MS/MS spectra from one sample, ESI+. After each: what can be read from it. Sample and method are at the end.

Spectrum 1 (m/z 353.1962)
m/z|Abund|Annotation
55.0186|4|C3H3O+
55.0550|9|C4H7+
57.0342|9|C3H5O+
57.0706|5|C4H9+
61.0290|6|C2H5O2+
67.0549|7|C5H7+
69.0342|7|C4H5O+
69.0706|11|C5H9+
71.0497|11|C4H7O+
73.0291|5|C3H5O2+
79.0548|7|C6H7+
81.0342|3|
81.0706|17|C6H9+
83.0497|10|C5H7O+
83.0861|9|C6H11+
85.0290|9|C4H5O2+
85.0654|5|C5H9O+
90.0555|7|
91.0547|4|
93.0704|9|C7H9+
95.0859|5|C7H11+
97.0650|4|
99.0808|3|
103.0397|3|
107.0861|5|C8H11+
109.0652|12|C7H9O+
111.0808|52|C7H11O+
125.0965|5|C8H13O+
127.0756|8|C7H11O2+
129.0549|3|
133.0498|4|C5H9O4+
147.0806|100|C10H11O+
153.0911|17|C9H13O2+
165.0914|11|C10H13O2+
171.1018|11|C9H15O3+
217.2674|4|
Interpretation: Likely formula C19H28O6 ([M+H]+, ion C19H29O6+). Confidence 0.77. Observed at 5.3 min.

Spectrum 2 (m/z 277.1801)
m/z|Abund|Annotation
57.0706|24|C4H9+
70.0659|1|
81.0706|2|
95.0856|2|
147.0805|5|C10H11O+
147.1178|1|
177.1284|2|
179.1069|17|C11H15O2+ loss of C6H10O
181.2061|1|
219.1381|3|
235.1693|100|C15H23O2+ loss of C2H2O
239.0617|1|
273.3169|1|
277.1803|51|precursor
Interpretation: The ion is C17H25O3+. May be an in-source fragment. Confidence 0.99. Observed at 5.1 min.

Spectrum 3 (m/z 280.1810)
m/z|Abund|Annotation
54.9943|2|
57.9620|2|
67.0548|2|
69.0705|3|
81.0702|5|C6H9+
95.0858|3|
96.0812|2|
97.1013|2|
133.8641|2|
144.0334|2|
223.1102|4|
224.0919|2|
224.1184|85|C14H14N3+ loss of C4H8
228.9725|2|
262.2526|3|
280.1809|100|precursor
Interpretation: The ion is C18H22N3+. Confidence 0.99. Observed at 5.1 min.

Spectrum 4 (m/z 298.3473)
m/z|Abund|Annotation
57.0705|3|C4H9+
60.0781|1|
74.0971|13|C4H12N+
93.0361|1|
298.3468|100|precursor
Interpretation: The ion is C20H44N+. Confidence 1.00. Observed at 7.3 min.

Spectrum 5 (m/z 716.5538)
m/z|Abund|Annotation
57.0342|13|C3H5O+
57.0705|8|C4H9+
59.0498|50|C3H7O+
71.0863|4|C5H11+
73.0654|3|
74.0970|13|
87.0445|12|C4H7O2+
89.0602|100|C4H9O2+
107.0707|4|
115.0755|8|C6H11O2+
117.0912|8|C6H13O2+
133.0860|50|C6H13O3+
177.1124|11|C8H17O4+
217.2437|14|
217.2709|13|
233.1758|4|
303.3222|6|
Interpretation: Likely formula C36H74O12 ([M+NH4]+, ion C36H78NO12+). Confidence 0.94. Observed at 5.5 min.
Candidates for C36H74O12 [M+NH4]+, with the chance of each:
0.44 CCCCCCCCCCCCCCOCCOCCOCCOCCOCCOCCOCCOCCOCCOCCOCCO
0.56 something else

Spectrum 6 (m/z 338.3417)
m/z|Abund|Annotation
55.0550|16|C4H7+
57.0705|37|C4H9+
62.0586|6|
67.0549|11|C5H7+
69.0706|36|C5H9+
71.0861|26|C5H11+
72.0451|11|C3H6NO+
72.0817|7|C4H10N+
74.0969|8|C4H12N+
81.0705|19|C6H9+
83.0861|34|C6H11+
85.1017|10|C6H13+
86.0604|9|C4H8NO+
93.0707|9|C7H9+
95.0858|15|C7H11+
97.0653|6|C6H9O+
97.1017|21|C7H13+
109.1019|10|C8H13+
111.1172|10|C8H15+
114.0920|31|C6H12NO+
124.1236|6|
135.1174|15|C10H15+
147.8506|7|
149.1322|7|C11H17+
162.1868|7|
221.8520|17|
230.1274|6|
338.3415|100|precursor
Interpretation: The ion is C22H44NO+. Confidence 1.00. Observed at 6.1 min.

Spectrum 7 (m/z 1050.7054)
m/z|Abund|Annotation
74.0968|10|C4H12N+
81.9429|5|
84.0448|11|C4H6NO+
86.0970|100|C5H12N+
87.0807|10|C5H11O+
102.0554|14|C4H8NO2+
173.1469|6|
183.1124|7|C9H15N2O2+
199.1806|29|C11H23N2O+
201.1233|14|C9H17N2O3+
227.1750|22|C12H23N2O2+
229.1173|15|C8H15N5O3+•
245.1858|7|C12H25N2O3+
303.3215|11|
342.1992|10|C11H28N5O7+
352.2479|16|C18H32N4O3+•
370.2578|14|C16H32N7O3+
455.2849|11|
459.7097|6|
465.3339|10|
483.3402|11|C21H47N4O8+
Interpretation: The ion is C54H96N7O13+. Confidence 1.00. Observed at 5.7 min.

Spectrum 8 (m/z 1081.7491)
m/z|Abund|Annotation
84.0449|18|C4H6NO+
86.0970|100|C5H12N+
102.0554|15|C4H8NO2+
130.0497|5|C5H8NO3+
132.1019|4|C6H14NO2+
154.1591|5|C10H20N+
170.1173|4|C9H16NO2+
183.1123|5|C9H15N2O2+
185.1644|6|C10H21N2O+
195.1744|4|C13H23O+
197.1282|4|
199.1808|27|C11H23N2O+
201.1236|21|C9H17N2O3+
212.2007|7|C13H26NO+
213.1592|4|
227.1754|23|C12H23N2O2+
229.1183|10|C10H17N2O4+
245.1861|7|C12H25N2O3+
283.2015|5|C15H27N2O3+
296.2224|4|C17H30NO3+
314.2327|4|C17H32NO4+
324.2178|23|C18H30NO4+
326.2433|4|
328.1865|15|
342.2264|13|C14H28N7O3+
395.2638|6|
437.3022|11|
441.2706|20|
455.3112|15|
550.3824|6|
554.3534|6|
568.3964|9|
667.4560|7|C36H63N2O9+
685.4504|21|
895.5692|3|
1008.6578|7|
Interpretation: Likely formula C55H97N7O13 ([M+NH4]+, ion C55H101N8O13+). Confidence 0.94. Observed at 5.5 min.

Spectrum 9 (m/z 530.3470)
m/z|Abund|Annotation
55.0552|2|
57.0342|4|
57.0707|11|C4H9+
59.0498|5|C3H7O+
69.0343|4|
69.0705|4|C5H9+
70.0690|2|
71.0497|4|
73.0292|2|
74.0970|21|
79.0549|3|
80.9480|2|
81.0702|5|C6H9+
85.0290|5|C4H5O2+
85.0655|17|C5H9O+
91.0546|10|C7H7+
93.0705|3|
101.0602|3|
105.0703|4|
105.1001|2|
109.0651|4|C7H9O+
111.0811|8|C7H11O+
125.0963|3|
127.0753|8|C7H11O2+
129.0916|3|
133.1014|100|C10H13+
141.0903|2|
147.0806|3|
149.0963|28|C10H13O+
153.0910|10|C9H13O2+
171.1017|17|C9H15O3+
189.1124|12|C9H17O4+
415.7469|2|
Interpretation: The ion is C31H48NO6+. Confidence 0.97. Observed at 5.4 min.

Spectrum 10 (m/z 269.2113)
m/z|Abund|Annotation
55.0549|7|C4H7+
57.0706|65|C4H9+
67.0549|28|C5H7+
69.0705|31|C5H9+
71.0862|100|C5H11+
79.0548|45|C6H7+
81.0704|60|C6H9+
83.0861|12|C6H11+
85.0653|4|C5H9O+
85.1017|59|C6H13+
91.0545|3|
93.0704|20|C7H9+
95.0860|64|C7H11+
97.0654|19|C6H9O+
97.1015|5|C7H13+
105.0700|4|
107.0858|19|C8H11+
109.1016|9|C8H13+
121.1014|24|C9H13+
123.1171|9|C9H15+
125.0601|9|C7H9O2+
131.0853|3|
135.0801|3|
135.1169|16|C10H15+
137.1326|12|C10H17+
145.1012|3|
149.1327|6|C11H17+
155.1430|70|C10H19O+
159.1166|3|
163.1477|3|
205.1957|12|C15H25+ loss of CH2O2 + H2O
215.1793|5|C16H23+ loss of 3 H2O
223.2055|27|C15H27O+ loss of CH2O2
233.1900|6|C16H25O+ loss of 2 H2O
251.2005|56|C16H27O2+ loss of H2O
269.2113|3|precursor
Interpretation: The ion is C16H29O3+. Confidence 0.99. Observed at 5.1 min.

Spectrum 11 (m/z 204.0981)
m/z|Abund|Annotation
51.0233|1|
60.0563|1|
62.0609|2|
72.0450|36|C3H6NO+
73.0291|70|C3H5O2+
86.0717|4|C3H8N3+
87.0557|1|
90.0555|38|C3H8NO2+
112.0506|1|
112.0873|3|C5H10N3+ loss of C2H4O4
115.0508|2|
116.0707|1|
121.9665|6|
130.0978|1|
132.0769|24|C4H10N3O2+ loss of C3H4O2
139.9761|1|
144.9821|1|
158.0926|8|C6H12N3O2+ loss of CH2O2
176.1024|2|
181.0033|4|
204.0980|100|precursor
Interpretation: Ion formula probably C7H14N3O4+. Confidence 0.82. Observed at 7.6 min.

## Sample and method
Species: Bacillus subtilis
Sample: treatment: sulfadimethoxine
Data set: ChemProp2-Xenobiotic Metabolism
MassIVE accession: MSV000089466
